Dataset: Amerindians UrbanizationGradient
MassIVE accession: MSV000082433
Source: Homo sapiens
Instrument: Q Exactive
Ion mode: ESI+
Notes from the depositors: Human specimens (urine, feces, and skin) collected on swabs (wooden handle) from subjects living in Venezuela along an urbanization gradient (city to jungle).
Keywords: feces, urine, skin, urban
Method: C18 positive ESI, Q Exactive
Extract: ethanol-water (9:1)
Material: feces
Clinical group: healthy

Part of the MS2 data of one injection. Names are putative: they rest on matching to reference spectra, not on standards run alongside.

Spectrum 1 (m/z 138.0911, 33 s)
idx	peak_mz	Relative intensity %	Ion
1	56.965	6.46
2	67.055	4.67	C5H7+
3	70.065	6.45	C4H8N+
4	72.937	4.08
5	79.054	14.69	C6H7+
6	81.070	3.95	C6H9+
7	91.054	5.15	C7H7+
8	93.070	21.20	C7H9+
9	95.049	5.32	C6H7O+
10	97.065	9.01	C6H9O+
11	111.044	4.05
12	113.964	8.19
13	116.972	5.36
14	120.081	5.88	C8H10N+
15	121.065	8.12	C8H9O+
16	128.951	4.76
17	131.974	4.41
18	138.091	100.00	C8H12NO+ precursor
Result: Ion formula C8H12NO+; adduct and structure open.

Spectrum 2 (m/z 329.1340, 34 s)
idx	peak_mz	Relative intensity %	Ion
1	160.076	17.64	C10H10NO+
2	178.086	27.47	C10H12NO2+
3	196.097	36.04	C10H14NO3+
4	203.118	8.45	C12H15N2O+
5	206.081	5.50	C11H12NO3+
6	222.076	5.87	C11H12NO4+
7	224.092	15.53	C11H14NO4+
8	231.113	5.27	C13H15N2O2+
9	233.092	6.79	C12H13N2O3+
10	247.108	17.14	C13H15N2O3+
11	249.123	10.41	C13H17N2O3+
12	265.118	11.98	C13H17N2O4+
13	267.134	5.68	C13H19N2O4+
14	285.144	11.57	C13H21N2O5+
15	293.113	37.04	C14H17N2O5+
16	311.123	100.00	C14H19N2O6+
17	312.126	6.48
18	329.135	9.75	C14H21N2O7+ precursor
Result: C14H21N2O7+; most likely C14H20N2O7 as [M+H]+. No structure assigned.

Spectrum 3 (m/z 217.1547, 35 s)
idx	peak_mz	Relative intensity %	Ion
1	67.055	6.59	C5H7+
2	72.045	9.99	C3H6NO+
3	72.081	15.28	C4H10N+
4	84.081	80.57	C5H10N+
5	86.060	14.53	C4H8NO+
6	114.037	10.47
7	121.065	18.42	C8H9O+
8	125.107	55.57	C7H13N2+
9	126.091	100.00	C7H12NO+
10	138.091	9.44	C8H12NO+
11	139.123	23.17	C8H15N2+
12	140.107	53.47	C8H14NO+
13	143.118	37.45	C7H15N2O+
14	157.134	14.47	C8H17N2O+
15	170.154	8.98
16	198.112	17.10
17	199.144	55.27	C10H19N2O2+
18	217.156	8.85	C10H21N2O3+ precursor
Result: C10H21N2O3+; most likely C10H20N2O3 as [M+H]+. No structure assigned. Likely class: Carboxylic acids and derivatives.

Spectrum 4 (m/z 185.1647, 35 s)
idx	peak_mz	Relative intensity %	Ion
1	57.070	5.02	C4H9+
2	69.070	4.21	C5H9+
3	84.081	87.94	C5H10N+
4	84.960	5.15
5	85.065	8.17	C5H9O+
6	86.097	17.04	C5H12N+
7	98.060	4.31
8	101.107	12.14	C5H13N2+
9	102.091	16.32	C5H12NO+
10	125.060	4.58
11	126.091	15.93	C7H12NO+
12	138.091	4.23
13	138.103	10.61
14	140.071	11.34
15	166.123	14.54
16	168.065	5.26
17	168.138	83.84	C10H18NO+
18	185.165	100.00	C10H21N2O+ precursor
Result: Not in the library, but it fragments like C5:0 Cadaverine (CCCCC(=O)NCCCCCN) offset by -2.0157 = -H2. Formula C10H20N2O, [M+H]+. The scaffold is a hypothesis.

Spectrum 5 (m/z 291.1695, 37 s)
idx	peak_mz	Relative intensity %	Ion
1	55.055	7.00	C4H7+
2	60.045	4.40	C2H6NO+
3	70.065	7.79	C4H8N+
4	72.081	4.32	C4H10N+
5	83.049	3.87
6	84.081	6.28	C5H10N+
7	86.097	24.17	C5H12N+
8	101.060	9.42	C5H9O2+
9	110.060	6.80	C6H8NO+
10	128.071	4.40	C6H10NO2+
11	131.081	6.12	C5H11N2O2+
12	143.118	10.16	C7H15N2O+
13	173.129	29.57	C8H17N2O2+
14	174.132	5.03
15	191.082	13.28	C10H11N2O2+
16	191.118	100.00	C11H15N2O+
17	201.123	5.00	C9H17N2O3+
18	291.170	75.93	C16H23N2O3+ precursor
Result: Ion formula C16H23N2O3+; adduct and structure open.

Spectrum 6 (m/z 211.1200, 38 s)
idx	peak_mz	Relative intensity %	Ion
1	55.055	8.85	C4H7+
2	83.049	4.16	C5H7O+
3	87.044	4.86	C4H7O2+
4	101.060	11.39	C5H9O2+
5	110.060	18.70	C6H8NO+
6	111.066	9.86	C4H7N4+
7	112.051	10.55	C4H6N3O+
8	124.076	5.52	C7H10NO+
9	125.071	4.39	C6H9N2O+
10	134.096	8.54
11	149.082	4.53	C7H9N4+
12	150.103	8.36	C8H12N3+
13	164.059	3.16
14	164.107	6.27	C8H12N4+•
15	167.070	4.05
16	193.109	55.76	C9H13N4O+
17	194.080	3.35
18	211.120	100.00	C9H15N4O2+ precursor
Result: C9H15N4O2+; most likely C9H14N4O2 as [M+H]+. No structure assigned.

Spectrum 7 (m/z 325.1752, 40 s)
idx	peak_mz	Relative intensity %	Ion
1	55.055	6.23	C4H7+
2	70.065	17.91	C4H8N+
3	72.081	12.04	C4H10N+
4	84.081	16.08	C5H10N+
5	101.060	11.44	C5H9O2+
6	110.071	7.51
7	116.071	9.11	C5H10NO2+
8	128.070	5.61	C6H10NO2+
9	156.077	6.03
10	166.061	9.85	C9H10O3+•
11	166.086	13.06	C9H12NO2+
12	207.113	15.83	C11H15N2O2+
13	208.097	9.75	C11H14NO3+
14	209.128	7.00	C11H17N2O2+
15	225.124	12.61	C11H17N2O3+
16	307.129	12.89
17	307.167	7.02	C16H23N2O4+
18	325.176	100.00	C16H25N2O5+ precursor
Result: C16H25N2O5+; most likely C16H24N2O5 as [M+H]+. No structure assigned.

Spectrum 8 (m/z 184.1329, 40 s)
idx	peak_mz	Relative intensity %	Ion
1	84.045	4.69	C4H6NO+
2	84.081	9.85	C5H10N+
3	84.960	4.93
4	86.097	4.47	C5H12N+
5	89.042	4.92
6	93.070	3.65	C7H9+
7	95.086	3.87	C7H11+
8	101.060	3.50	C5H9O2+
9	102.091	3.50	C5H12NO+
10	124.076	5.09	C7H10NO+
11	125.060	5.65	C7H9O2+
12	126.091	9.77	C7H12NO+
13	138.091	13.12	C8H12NO+
14	139.087	5.69
15	166.086	7.60
16	166.123	34.03	C10H16NO+
17	168.138	8.56
18	184.133	100.00	C10H18NO2+ precursor
Result: C10H18NO2+; most likely C10H17NO2 as [M+H]+. No structure assigned.

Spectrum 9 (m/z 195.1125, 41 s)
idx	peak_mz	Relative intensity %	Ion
1	70.065	5.07	C4H8N+
2	94.065	2.30
3	96.044	2.81
4	134.096	100.00	C9H12N+
5	135.100	2.61
6	148.112	2.84
7	150.055	2.32
8	195.112	10.82	C10H15N2O2+ precursor
Result: Ion formula C10H15N2O2+; adduct and structure open.

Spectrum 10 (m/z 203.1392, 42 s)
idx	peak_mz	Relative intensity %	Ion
1	57.070	3.07
2	72.081	7.82	C4H10N+
3	84.081	100.00	C5H10N+
4	85.065	6.37	C5H9O+
5	86.097	52.83	C5H12N+
6	102.091	13.53	C5H12NO+
7	114.091	4.69	C6H12NO+
8	132.102	70.02	C6H14NO2+
9	156.138	3.97
10	157.134	11.41	C8H17N2O+
11	168.138	38.57
12	185.165	17.04
13	186.149	4.14
14	203.139	4.67	C9H19N2O3+ precursor
Result: C9H19N2O3+; most likely C9H18N2O3 as [M+H]+. No structure assigned. Likely class: Carboxylic acids and derivatives.

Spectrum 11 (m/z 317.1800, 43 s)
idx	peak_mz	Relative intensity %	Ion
1	70.065	38.82	C4H8N+
2	72.081	33.35	C4H10N+
3	75.056	30.37	C2H7N2O+
4	84.081	70.02	C5H10N+
5	86.097	100.00	C5H12N+
6	101.060	25.66	C5H9O2+
7	116.071	36.50	C5H10NO2+
8	130.086	19.08	C6H12NO2+
9	132.102	23.74	C6H14NO2+
10	141.066	45.83	C6H9N2O2+
11	158.093	42.04	C6H12N3O2+
12	169.061	35.11	C7H9N2O3+
13	173.129	42.33	C8H17N2O2+
14	186.088	53.96	C7H12N3O3+
15	201.102	20.52	C12H13N2O+
16	201.123	36.72	C9H17N2O3+
17	203.023	41.87
18	221.033	23.56
Result: C13H25N4O5+; most likely C13H24N4O5 as [M+H]+. No structure assigned.

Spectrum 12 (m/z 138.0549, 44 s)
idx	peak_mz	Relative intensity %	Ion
1	56.965	4.81
2	65.039	1.55	C5H5+
3	67.055	1.20
4	69.070	0.89
5	79.018	2.07
6	81.070	0.94
7	88.023	1.45
8	93.057	2.58	C6H7N+•
9	93.070	1.33
10	94.065	22.30	C6H8N+
11	95.049	8.21	C6H7O+
12	95.085	0.75
13	105.045	1.15
14	109.052	0.79
15	109.065	0.90
16	110.060	0.93
17	120.044	5.29	C7H6NO+
18	138.055	100.00	C7H8NO2+ precursor
Result: C7H7NO2, [M+H]+: 4-aminobenzoic acid or an isomer (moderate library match). Nc1ccc(C(=O)O)cc1. Belongs to Benzenoids > Benzene and substituted derivatives.

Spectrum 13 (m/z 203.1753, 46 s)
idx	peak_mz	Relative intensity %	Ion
1	72.081	30.37	C4H10N+
2	84.081	100.00	C5H10N+
3	85.065	5.30	C5H9O+
4	86.097	21.45	C5H12N+
5	88.039	3.56
6	102.091	8.22	C5H12NO+
7	109.065	4.05	C7H9O+
8	112.076	4.30
9	114.091	5.17	C6H12NO+
10	116.071	11.51	C5H10NO2+
11	132.102	25.22	C6H14NO2+
12	144.102	5.28	C7H14NO2+
13	156.102	6.72
14	156.138	3.56
15	157.133	3.69
16	168.138	35.77	C10H18NO+
17	185.165	11.54	C10H21N2O+
18	203.175	23.24	C10H23N2O2+ precursor
Result: Ion formula C10H23N2O2+; adduct and structure open.

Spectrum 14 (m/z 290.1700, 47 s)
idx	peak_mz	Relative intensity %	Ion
1	55.055	9.45	C4H7+
2	60.045	12.17	C2H6NO+
3	70.066	15.76	C4H8N+
4	72.081	17.90	C4H10N+
5	74.060	19.81	C3H8NO+
6	84.081	25.76	C5H10N+
7	86.060	23.90	C4H8NO+
8	86.097	67.48	C5H12N+
9	100.076	8.36	C5H10NO+
10	101.060	20.15	C5H9O2+
11	113.071	19.97	C5H9N2O+
12	128.071	10.66	C6H10NO2+
13	130.086	10.41	C6H12NO2+
14	131.082	100.00	C5H11N2O2+
15	132.102	44.65	C6H14NO2+
16	143.118	8.83	C7H15N2O+
17	159.077	60.35	C6H11N2O3+
18	191.082	47.73	C10H11N2O2+
Result: C12H24N3O5+; most likely C12H23N3O5 as [M+H]+. No structure assigned.

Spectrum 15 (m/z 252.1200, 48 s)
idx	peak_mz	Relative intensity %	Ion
1	55.055	6.53	C4H7+
2	60.045	11.82	C2H6NO+
3	70.065	7.10	C4H8N+
4	72.081	8.37	C4H10N+
5	84.081	16.24	C5H10N+
6	86.097	6.07	C5H12N+
7	101.060	9.80	C5H9O2+
8	120.081	14.97	C8H10N+
9	148.112	29.91	C10H14N+
10	152.071	7.86	C8H10NO2+
11	152.107	6.49	C9H14NO+
12	166.086	22.79	C9H12NO2+
13	207.113	6.73
14	233.129	8.78
15	234.111	7.79	C11H17NNaO3+
16	235.109	5.97
17	235.144	17.69
18	252.121	100.00	C11H19NNaO4+ precursor
Result: Ion formula C11H19NNaO4+; adduct and structure open. Another ion of the same compound would help confirm this.

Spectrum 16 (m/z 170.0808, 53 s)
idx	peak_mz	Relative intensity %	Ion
1	69.070	10.56	C5H9+
2	79.054	8.31	C6H7+
3	81.070	15.42	C6H9+
4	85.065	11.18	C5H9O+
5	86.097	13.39	C5H12N+
6	95.086	8.20	C7H11+
7	96.081	13.39	C6H10N+
8	97.065	9.52	C6H9O+
9	109.065	16.42	C7H9O+
10	110.060	71.39	C6H8NO+
11	111.044	10.97	C6H7O2+
12	111.080	15.41	C7H11O+
13	123.081	12.08
14	124.076	100.00	C7H10NO+
15	125.060	13.83	C7H9O2+
16	141.055	8.46	C7H9O3+
17	152.071	71.19	C8H10NO2+
18	170.081	85.99	C8H12NO3+ precursor
Result: Ion formula C8H12NO3+; adduct and structure open.

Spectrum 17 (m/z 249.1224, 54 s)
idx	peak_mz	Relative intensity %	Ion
1	55.055	5.95	C4H7+
2	70.065	6.95	C4H8N+
3	72.081	8.19	C4H10N+
4	84.081	17.03	C5H10N+
5	101.060	12.69	C5H9O2+
6	132.081	6.75	C9H10N+
7	134.096	18.47	C9H12N+
8	149.108	11.01	C9H13N2+
9	150.055	9.39	C8H8NO2+
10	160.076	20.97	C10H10NO+
11	162.055	7.18	C9H8NO2+
12	176.107	16.88	C11H14NO+
13	202.106	8.04
14	203.119	17.61	C12H15N2O+
15	204.102	20.55	C12H14NO2+
16	230.104	12.72	C13H14N2O2+•
17	231.113	34.58	C13H15N2O2+
18	249.122	100.00	C13H17N2O3+ precursor
Result: C13H17N2O3+; most likely C13H16N2O3 as [M+H]+. No structure assigned.

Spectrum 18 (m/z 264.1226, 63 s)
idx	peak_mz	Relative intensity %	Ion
1	55.055	8.14	C4H7+
2	70.065	13.26	C4H8N+
3	72.081	6.30	C4H10N+
4	83.049	3.93
5	84.081	9.66	C5H10N+
6	85.029	28.42	C4H5O2+
7	86.097	51.22	C5H12N+
8	87.100	4.20
9	101.060	11.36	C5H9O2+
10	120.081	5.83	C8H10N+
11	122.071	6.09
12	134.096	100.00	C9H12N+
13	150.058	6.77
14	164.070	4.45	C9H10NO2+
15	164.107	32.01	C10H14NO+
16	165.102	5.44
17	245.093	4.37
18	264.123	95.90	C14H18NO4+ precursor
Result: Ion formula C14H18NO4+; adduct and structure open.

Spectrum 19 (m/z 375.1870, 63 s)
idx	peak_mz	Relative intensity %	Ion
1	70.065	22.18	C4H8N+
2	72.081	21.06	C4H10N+
3	84.081	78.03	C5H10N+
4	86.097	59.91	C5H12N+
5	87.056	14.90	C3H7N2O+
6	102.055	24.19	C4H8NO2+
7	116.071	20.14	C5H10NO2+
8	126.091	39.40	C7H12NO+
9	128.071	33.40	C6H10NO2+
10	130.086	18.95	C6H12NO2+
11	132.102	15.67	C6H14NO2+
12	199.071	11.71	C8H11N2O4+
13	199.180	12.31	C11H23N2O+
14	201.123	15.38	C9H17N2O3+
15	216.099	22.33
16	226.083	14.87	C9H12N3O4+
17	244.092	15.25	C9H14N3O5+
18	375.189	100.00	C15H27N4O7+ precursor
Result: C15H27N4O7+; most likely C15H26N4O7 as [M+H]+. No structure assigned.

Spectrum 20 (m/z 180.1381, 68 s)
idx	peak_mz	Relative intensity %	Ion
1	56.965	1.92
2	72.081	1.62	C4H10N+
3	80.050	3.52	C5H6N+
4	84.081	2.24	C5H10N+
5	91.054	1.48	C7H7+
6	93.070	2.00	C7H9+
7	101.060	1.65
8	106.065	2.26	C7H8N+
9	108.044	8.09	C6H6NO+
10	111.968	1.46
11	121.065	2.55	C8H9O+
12	122.096	5.00	C8H12N+
13	134.060	5.13
14	134.096	1.45	C9H12N+
15	135.080	2.07	C9H11O+
16	136.112	15.89	C9H14N+
17	152.071	4.91
18	180.138	100.00	C11H18NO+ precursor
Result: Ion formula C11H18NO+; adduct and structure open.
